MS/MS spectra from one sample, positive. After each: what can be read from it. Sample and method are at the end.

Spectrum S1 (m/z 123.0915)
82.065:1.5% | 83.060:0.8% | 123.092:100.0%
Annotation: Composition C7H11N2+; not identified further. Retention time: 8.2 min.
Annotated peaks: m/z 123.092 C7H11N2+ (precursor) | m/z 83.060 C4H7N2+ loss of C3H4 | m/z 82.065 C5H8N+ loss of C2H3N

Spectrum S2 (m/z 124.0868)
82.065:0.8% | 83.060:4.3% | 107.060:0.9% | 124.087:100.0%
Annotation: Composition C6H10N3+; not identified further. Retention time: 11.9 min.
Annotated peaks: m/z 124.087 C6H10N3+ (precursor) | m/z 107.060 C6H7N2+ loss of NH3 | m/z 83.060 C4H7N2+ loss of C2H3N | m/z 82.065 C5H8N+ loss of CH2N2

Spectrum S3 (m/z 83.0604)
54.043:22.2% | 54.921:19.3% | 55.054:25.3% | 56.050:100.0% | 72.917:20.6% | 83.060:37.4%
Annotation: C4H7N2+; most likely C4H6N2 as [M+H]+. No structure assigned. Retention time: 13.7 min.
Annotated peaks: m/z 83.060 C4H7N2+ (precursor) | m/z 56.050 C3H6N+ loss of HCN
Candidates for C4H6N2 [M+H]+, with the chance of each: Fomepizole, Cc1cn[nH]c1: 0.37 | 4-methylimidazole, Cc1cnc[nH]1: 0.07 | 1-Methylimidazole, Cn1ccnc1: 0.06 | none of these: 0.50

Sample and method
Instrument: Q Exactive
Sample metadata: run type: blank; method: LC-MS/MS, Q Exactive, DDA
Data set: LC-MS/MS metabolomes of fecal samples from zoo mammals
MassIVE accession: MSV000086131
